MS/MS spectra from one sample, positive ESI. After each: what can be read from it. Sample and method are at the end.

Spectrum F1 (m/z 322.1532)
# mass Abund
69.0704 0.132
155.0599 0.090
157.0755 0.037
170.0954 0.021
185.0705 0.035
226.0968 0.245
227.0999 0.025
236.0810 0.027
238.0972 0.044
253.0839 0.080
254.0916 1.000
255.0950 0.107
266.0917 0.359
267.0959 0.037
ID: Composition C19H20N3O2+; not identified further. Possibly formed in the source. (p = 1.00). Elutes at 8.8 min.
Peaks: 69.0704: C5H9+; 155.0599: C10H7N2+; 226.0968: C13H12N3O+; 238.0972: C14H12N3O+; 254.0916: C14H12N3O2+; 266.0917: C15H12N3O2+

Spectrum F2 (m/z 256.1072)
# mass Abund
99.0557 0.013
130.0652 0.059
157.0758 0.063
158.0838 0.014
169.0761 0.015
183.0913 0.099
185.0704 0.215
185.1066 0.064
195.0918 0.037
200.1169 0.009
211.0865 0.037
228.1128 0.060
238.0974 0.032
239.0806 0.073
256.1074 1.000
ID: Composition C14H14N3O2+; not identified further. (p = 1.00). Elutes at 8.6 min.
Peaks: 99.0557: C4H7N2O+; 130.0652: C9H8N+; 157.0758: C10H9N2+; 169.0761: C11H9N2+; 183.0913: C12H11N2+; 185.0704: C11H9N2O+; 185.1066: C12H13N2+; 195.0918: C13H11N2+; 200.1169: C12H14N3+; 211.0865: C13H11N2O+; 228.1128: C13H14N3O+; 238.0974: C14H12N3O+; 239.0806: C14H11N2O2+; 256.1074: C14H14N3O2+ precursor

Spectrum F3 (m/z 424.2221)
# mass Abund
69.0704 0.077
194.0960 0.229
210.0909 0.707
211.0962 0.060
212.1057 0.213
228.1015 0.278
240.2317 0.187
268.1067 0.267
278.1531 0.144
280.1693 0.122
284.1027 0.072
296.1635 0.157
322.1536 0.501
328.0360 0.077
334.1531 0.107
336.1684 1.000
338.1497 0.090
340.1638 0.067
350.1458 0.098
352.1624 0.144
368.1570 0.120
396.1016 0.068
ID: C24H30N3O4+; most likely C24H29N3O4 as [M+H]+. No structure assigned. (p = 0.94). Elutes at 8.5 min.
Peaks: 69.0704: C5H9+; 194.0960: C14H12N+; 210.0909: C14H12NO+; 212.1057: C14H14NO+; 228.1015: C14H14NO2+; 268.1067: C15H14N3O2+; 278.1531: C19H20NO+; 280.1693: C19H22NO+; 284.1027: C15H14N3O3+; 296.1635: C19H22NO2+; 322.1536: C19H20N3O2+; 334.1531: C20H20N3O2+; 336.1684: C20H22N3O2+; 338.1497: C19H20N3O3+; 340.1638: C19H22N3O3+

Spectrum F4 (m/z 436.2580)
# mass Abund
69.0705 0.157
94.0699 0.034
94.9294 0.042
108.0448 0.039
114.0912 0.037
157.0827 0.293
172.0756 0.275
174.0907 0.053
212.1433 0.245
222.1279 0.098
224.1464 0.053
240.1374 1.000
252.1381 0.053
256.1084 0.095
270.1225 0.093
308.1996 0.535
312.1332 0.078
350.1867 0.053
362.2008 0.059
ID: No annotation. Elutes at 8.7 min.

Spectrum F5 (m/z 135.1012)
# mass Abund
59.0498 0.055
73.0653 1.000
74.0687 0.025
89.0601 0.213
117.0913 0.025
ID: Composition C6H15O3+; not identified further. Likely class: Organooxygen compounds. (p = 1.00). Elutes at 8.8 min.
Peaks: 59.0498: C3H7O+; 73.0653: C4H9O+; 89.0601: C4H9O2+

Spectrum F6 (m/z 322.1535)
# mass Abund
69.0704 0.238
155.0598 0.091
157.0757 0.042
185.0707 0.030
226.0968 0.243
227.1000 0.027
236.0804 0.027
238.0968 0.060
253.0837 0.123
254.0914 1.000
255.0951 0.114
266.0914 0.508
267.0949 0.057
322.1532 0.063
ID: Composition C19H20N3O2+; not identified further. Likely class: Indoles and derivatives. (p = 1.00). Elutes at 8.6 min.
Peaks: 69.0704: C5H9+; 155.0598: C10H7N2+; 157.0757: C10H9N2+; 226.0968: C13H12N3O+; 238.0968: C14H12N3O+; 253.0837: C14H11N3O2+•; 254.0914: C14H12N3O2+; 266.0914: C15H12N3O2+; 322.1532: C19H20N3O2+ precursor

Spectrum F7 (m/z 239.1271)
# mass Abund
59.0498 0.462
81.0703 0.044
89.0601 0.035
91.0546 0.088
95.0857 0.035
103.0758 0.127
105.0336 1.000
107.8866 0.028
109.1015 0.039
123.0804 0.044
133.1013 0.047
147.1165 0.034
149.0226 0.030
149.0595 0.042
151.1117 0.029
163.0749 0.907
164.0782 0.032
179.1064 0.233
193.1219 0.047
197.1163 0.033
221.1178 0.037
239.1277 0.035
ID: C13H19O4+; most likely C13H18O4 as [M+H]+. No structure assigned. (p = 0.97). Elutes at 8.7 min.
Peaks: 59.0498: C3H7O+; 81.0703: C6H9+; 91.0546: C7H7+; 103.0758: C5H11O2+; 105.0336: C7H5O+; 123.0804: C8H11O+; 133.1013: C10H13+; 149.0595: C9H9O2+; 163.0749: C10H11O2+; 179.1064: C11H15O2+; 193.1219: C12H17O2+; 239.1277: C13H19O4+ precursor
Structure candidates for C13H18O4 [M+H]+, most likely first: 2-[2-(2-methoxyethoxy)ethoxy]-1-phenylethanone, COCCOCCOCC(=O)c1ccccc1: 14%; 1-(2-hydroxypropoxy)propan-2-yl benzoate, CC(O)COCC(C)OC(=O)c1ccccc1: 9%; other: 77%

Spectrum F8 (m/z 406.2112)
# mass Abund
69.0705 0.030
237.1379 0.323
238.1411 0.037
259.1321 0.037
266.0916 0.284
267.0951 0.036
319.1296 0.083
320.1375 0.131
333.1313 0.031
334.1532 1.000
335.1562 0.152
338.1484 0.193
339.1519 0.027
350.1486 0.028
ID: C24H28N3O3+; most likely C24H27N3O3 as [M+H]+. No structure assigned. (p = 0.99). Elutes at 8.8 min.
Peaks: 237.1379: C16H17N2+; 266.0916: C15H12N3O2+; 320.1375: C19H18N3O2+; 334.1532: C20H20N3O2+; 338.1484: C19H20N3O3+

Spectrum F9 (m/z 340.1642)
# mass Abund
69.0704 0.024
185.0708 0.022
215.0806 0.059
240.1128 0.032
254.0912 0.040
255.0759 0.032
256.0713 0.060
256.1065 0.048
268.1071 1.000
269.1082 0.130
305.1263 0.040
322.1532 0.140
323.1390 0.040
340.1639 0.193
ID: Tentative composition C19H22N3O3+. (p = 0.83). Elutes at 8.7 min.
Peaks: 215.0806: C12H11N2O2+; 254.0912: C14H12N3O2+; 256.0713: C13H10N3O3+; 256.1065: C14H14N3O2+; 268.1071: C15H14N3O2+; 322.1532: C19H20N3O2+; 340.1639: C19H22N3O3+ precursor

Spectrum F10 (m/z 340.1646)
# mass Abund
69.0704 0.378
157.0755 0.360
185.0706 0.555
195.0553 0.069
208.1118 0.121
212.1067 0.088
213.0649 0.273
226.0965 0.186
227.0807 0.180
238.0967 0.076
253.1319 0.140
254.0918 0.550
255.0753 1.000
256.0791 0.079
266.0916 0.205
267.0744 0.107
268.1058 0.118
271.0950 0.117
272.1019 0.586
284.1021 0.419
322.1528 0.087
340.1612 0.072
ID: C19H22N3O3+; most likely C19H21N3O3 as [M+H]+. No structure assigned. (p = 0.96). Elutes at 8.5 min.
Peaks: 69.0704: C5H9+; 157.0755: C10H9N2+; 185.0706: C11H9N2O+; 195.0553: C12H7N2O+; 208.1118: C15H14N+; 212.1067: C14H14NO+; 213.0649: C12H9N2O2+; 226.0965: C13H12N3O+; 227.0807: C13H11N2O2+; 238.0967: C14H12N3O+; 253.1319: C16H17N2O+; 254.0918: C14H12N3O2+; 255.0753: C14H11N2O3+; 266.0916: C15H12N3O2+; 271.0950: C14H13N3O3+•; 272.1019: C14H14N3O3+; 284.1021: C15H14N3O3+
Structure candidates for C19H21N3O3 [M+H]+, most likely first: C=CC(C)(C)c1[nH]c2ccccc2c1C=C1NC(=O)C(C)(O)NC1=O: 16%; Cristatumin A, C=CC(C)(C)c1[nH]c2ccccc2c1C=C1NC(=O)C(CO)NC1=O: 6%; other: 78%

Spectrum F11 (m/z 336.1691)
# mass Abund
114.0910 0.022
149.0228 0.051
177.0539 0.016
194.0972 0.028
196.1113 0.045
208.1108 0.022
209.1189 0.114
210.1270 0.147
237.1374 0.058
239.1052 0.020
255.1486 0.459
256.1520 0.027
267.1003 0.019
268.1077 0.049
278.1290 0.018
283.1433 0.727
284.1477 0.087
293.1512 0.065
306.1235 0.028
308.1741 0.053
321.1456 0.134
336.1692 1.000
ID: Composition C20H22N3O2+; not identified further. Possibly formed in the source. (p = 0.96). Elutes at 8.5 min.
Peaks: 196.1113: C14H14N+; 209.1189: C15H15N+•; 210.1270: C15H16N+; 237.1374: C16H17N2+; 255.1486: C16H19N2O+; 268.1077: C15H14N3O2+; 283.1433: C17H19N2O2+; 308.1741: C19H22N3O+; 321.1456: C19H19N3O2+•; 336.1692: C20H22N3O2+ precursor

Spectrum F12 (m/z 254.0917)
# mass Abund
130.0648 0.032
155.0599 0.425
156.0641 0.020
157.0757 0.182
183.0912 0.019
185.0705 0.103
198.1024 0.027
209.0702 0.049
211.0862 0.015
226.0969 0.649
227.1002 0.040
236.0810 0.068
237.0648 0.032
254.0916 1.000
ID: Composition C14H12N3O2+; not identified further. (p = 1.00). Elutes at 8.8 min.
Peaks: 130.0648: C9H8N+; 155.0599: C10H7N2+; 157.0757: C10H9N2+; 185.0705: C11H9N2O+; 198.1024: C12H12N3+; 209.0702: C13H9N2O+; 226.0969: C13H12N3O+; 236.0810: C14H10N3O+; 237.0648: C14H9N2O2+; 254.0916: C14H12N3O2+ precursor

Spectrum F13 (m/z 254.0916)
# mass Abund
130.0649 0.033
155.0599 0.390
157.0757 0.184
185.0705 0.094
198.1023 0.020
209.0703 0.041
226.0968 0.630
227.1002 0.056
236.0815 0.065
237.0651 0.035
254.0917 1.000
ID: Composition C14H12N3O2+; not identified further. (p = 1.00). Elutes at 8.6 min.
Peaks: 130.0649: C9H8N+; 155.0599: C10H7N2+; 157.0757: C10H9N2+; 185.0705: C11H9N2O+; 209.0703: C13H9N2O+; 226.0968: C13H12N3O+; 236.0815: C14H10N3O+; 237.0651: C14H9N2O2+; 254.0917: C14H12N3O2+ precursor

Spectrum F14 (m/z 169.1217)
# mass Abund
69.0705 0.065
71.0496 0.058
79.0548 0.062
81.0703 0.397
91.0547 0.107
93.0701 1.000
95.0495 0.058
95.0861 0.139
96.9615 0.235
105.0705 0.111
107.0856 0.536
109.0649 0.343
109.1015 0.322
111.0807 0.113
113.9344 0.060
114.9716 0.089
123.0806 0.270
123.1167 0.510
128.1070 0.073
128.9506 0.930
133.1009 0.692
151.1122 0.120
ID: C10H17O2+; most likely C10H16O2 as [M+H]+. No structure assigned. (p = 0.96). Elutes at 8.6 min.
Peaks: 69.0705: C5H9+; 71.0496: C4H7O+; 79.0548: C6H7+; 81.0703: C6H9+; 91.0547: C7H7+; 93.0701: C7H9+; 95.0495: C6H7O+; 95.0861: C7H11+; 105.0705: C8H9+; 107.0856: C8H11+; 109.0649: C7H9O+; 109.1015: C8H13+; 111.0807: C7H11O+; 123.0806: C8H11O+; 123.1167: C9H15+; 133.1009: C10H13+; 151.1122: C10H15O+

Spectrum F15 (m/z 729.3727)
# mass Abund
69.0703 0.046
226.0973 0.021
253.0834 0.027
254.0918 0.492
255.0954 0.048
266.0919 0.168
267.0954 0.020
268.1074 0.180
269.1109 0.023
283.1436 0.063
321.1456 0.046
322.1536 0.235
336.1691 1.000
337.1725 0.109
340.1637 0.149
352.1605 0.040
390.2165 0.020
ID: No annotation. Elutes at 8.6 min.

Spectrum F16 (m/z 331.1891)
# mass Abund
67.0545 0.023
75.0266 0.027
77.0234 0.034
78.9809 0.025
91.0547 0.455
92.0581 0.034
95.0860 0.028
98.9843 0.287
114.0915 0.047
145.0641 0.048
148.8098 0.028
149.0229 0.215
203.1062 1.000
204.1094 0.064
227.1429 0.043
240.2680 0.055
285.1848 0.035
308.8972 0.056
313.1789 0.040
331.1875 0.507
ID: Unknown. Elutes at 8.7 min.

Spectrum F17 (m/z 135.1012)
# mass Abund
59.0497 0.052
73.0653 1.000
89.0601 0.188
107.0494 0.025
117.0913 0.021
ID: Composition C6H15O3+; not identified further. Likely class: Organooxygen compounds. (p = 1.00). Elutes at 8.6 min.
Peaks: 59.0497: C3H7O+; 73.0653: C4H9O+; 89.0601: C4H9O2+

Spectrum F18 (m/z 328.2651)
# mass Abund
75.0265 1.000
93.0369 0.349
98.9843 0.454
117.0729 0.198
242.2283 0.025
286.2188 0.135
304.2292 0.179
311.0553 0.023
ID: No annotation. Elutes at 8.6 min.

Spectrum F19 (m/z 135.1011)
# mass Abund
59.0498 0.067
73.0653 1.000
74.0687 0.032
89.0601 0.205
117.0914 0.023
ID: Composition C6H15O3+; not identified further. (p = 1.00). Elutes at 8.4 min.
Peaks: 59.0498: C3H7O+; 73.0653: C4H9O+; 89.0601: C4H9O2+

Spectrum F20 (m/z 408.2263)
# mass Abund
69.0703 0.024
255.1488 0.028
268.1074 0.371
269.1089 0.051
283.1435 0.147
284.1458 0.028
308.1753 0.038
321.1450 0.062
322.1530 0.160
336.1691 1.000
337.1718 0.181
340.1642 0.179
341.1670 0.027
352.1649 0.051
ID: C24H30N3O3+; most likely C24H29N3O3 as [M+H]+. No structure assigned. (p = 0.99). Elutes at 8.7 min.
Peaks: 268.1074: C15H14N3O2+; 283.1435: C17H19N2O2+; 322.1530: C19H20N3O2+; 336.1691: C20H22N3O2+; 340.1642: C19H22N3O3+; 352.1649: C20H22N3O3+
Structure candidates for C24H29N3O3 [M+H]+, most likely first: Variecolorin M, C=CC(C)(C)c1[nH]c2c(CC=C(C)CO)cccc2c1C=C1NC(=O)C(C)NC1=O: 9%; C=CC(C)(C)c1[nH]c2ccc(CC3OC3(C)C)cc2c1C=C1NC(=O)C(C)NC1=O: 4%; variecolorin C, C=CC(C)(C)c1[nH]c2ccc(CC(O)C(=C)C)cc2c1C=C1NC(=O)C(C)NC1=O: 4%; other: 83%

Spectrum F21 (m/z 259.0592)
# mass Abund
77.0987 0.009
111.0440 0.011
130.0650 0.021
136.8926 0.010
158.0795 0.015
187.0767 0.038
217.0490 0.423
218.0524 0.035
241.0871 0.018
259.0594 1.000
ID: C14H11O5+; most likely C14H10O5 as [M+H]+. No structure assigned. (p = 0.95). Elutes at 8.6 min.
Peaks: 217.0490: C12H9O4+; 259.0594: C14H11O5+ precursor
Structure candidates for C14H10O5 [M+H]+, most likely first: Cc1cc2cc(O)cc(O)c2c2oc(O)cc(=O)c12: 18%; Alternariol, Cc1cc(O)cc2oc(=O)c3c(O)cc(O)cc3c12: 3%; other: 79%

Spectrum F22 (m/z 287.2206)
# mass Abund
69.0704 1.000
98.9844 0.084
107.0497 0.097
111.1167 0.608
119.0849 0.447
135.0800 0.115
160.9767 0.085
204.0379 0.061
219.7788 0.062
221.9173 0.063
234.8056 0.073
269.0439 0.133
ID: 2,2,4-Trimethyl-1,3-pentadienol diisobutyrate, CC(C)C(=O)OCC(C)(C)C(OC(=O)C(C)C)C(C)C; C16H30O4, [M+H]+. No standard was run. (p = 0.93). Elutes at 8.4 min.
Peaks: 69.0704: C5H9+; 107.0497: C7H7O+; 111.1167: C8H15+; 119.0849: C9H11+; 135.0800: C9H11O+
Structure candidates for C16H30O4 [M+H]+, most likely first: 2,2,4-Trimethyl-1,3-pentadienol diisobutyrate, CC(C)C(=O)OCC(C)(C)C(OC(=O)C(C)C)C(C)C: 93%; other: 7%

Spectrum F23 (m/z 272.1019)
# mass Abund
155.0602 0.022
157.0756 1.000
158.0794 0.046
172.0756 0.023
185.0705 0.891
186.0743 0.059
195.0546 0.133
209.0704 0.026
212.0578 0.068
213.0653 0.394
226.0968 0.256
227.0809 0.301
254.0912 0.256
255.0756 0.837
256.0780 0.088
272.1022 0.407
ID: Composition C14H14N3O3+; not identified further. (p = 0.99). Elutes at 8.4 min.
Peaks: 157.0756: C10H9N2+; 185.0705: C11H9N2O+; 195.0546: C12H7N2O+; 213.0653: C12H9N2O2+; 226.0968: C13H12N3O+; 227.0809: C13H11N2O2+; 254.0912: C14H12N3O2+; 255.0756: C14H11N2O3+; 272.1022: C14H14N3O3+ precursor

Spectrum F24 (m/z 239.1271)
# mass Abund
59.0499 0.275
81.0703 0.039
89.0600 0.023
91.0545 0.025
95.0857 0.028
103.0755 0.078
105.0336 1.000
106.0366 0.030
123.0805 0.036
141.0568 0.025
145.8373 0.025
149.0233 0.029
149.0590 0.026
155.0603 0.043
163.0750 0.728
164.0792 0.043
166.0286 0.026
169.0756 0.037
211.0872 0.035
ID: C13H19O4+; most likely C13H18O4 as [M+H]+. No structure assigned. (p = 0.98). Elutes at 8.6 min.
Peaks: 59.0499: C3H7O+; 103.0755: C5H11O2+; 105.0336: C7H5O+; 163.0750: C10H11O2+
Structure candidates for C13H18O4 [M+H]+, most likely first: 2-[2-(2-methoxyethoxy)ethoxy]-1-phenylethanone, COCCOCCOCC(=O)c1ccccc1: 14%; 1-(2-hydroxypropoxy)propan-2-yl benzoate, CC(O)COCC(C)OC(=O)c1ccccc1: 9%; other: 77%

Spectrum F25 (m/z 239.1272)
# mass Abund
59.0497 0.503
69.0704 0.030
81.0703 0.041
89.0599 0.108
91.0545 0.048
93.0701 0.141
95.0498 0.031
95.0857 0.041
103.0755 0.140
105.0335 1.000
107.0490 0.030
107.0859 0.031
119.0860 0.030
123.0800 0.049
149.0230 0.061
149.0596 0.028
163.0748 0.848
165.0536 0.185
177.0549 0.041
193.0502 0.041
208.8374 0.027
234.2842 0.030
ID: C13H19O4+; most likely C13H18O4 as [M+H]+. No structure assigned. (p = 0.97). Elutes at 8.4 min.
Peaks: 59.0497: C3H7O+; 81.0703: C6H9+; 89.0599: C4H9O2+; 91.0545: C7H7+; 93.0701: C7H9+; 95.0857: C7H11+; 103.0755: C5H11O2+; 105.0335: C7H5O+; 123.0800: C8H11O+; 163.0748: C10H11O2+; 165.0536: C9H9O3+; 177.0549: C10H9O3+
Structure candidates for C13H18O4 [M+H]+, most likely first: 2-[2-(2-methoxyethoxy)ethoxy]-1-phenylethanone, COCCOCCOCC(=O)c1ccccc1: 14%; 1-(2-hydroxypropoxy)propan-2-yl benzoate, CC(O)COCC(C)OC(=O)c1ccccc1: 9%; other: 77%

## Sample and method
Organisms in the study include: Bacteria, Fungi
Acquired on: Q Exactive Plus
Sample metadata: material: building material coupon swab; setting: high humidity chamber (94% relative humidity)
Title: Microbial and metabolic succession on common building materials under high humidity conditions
Tags: metabolomics, built environment
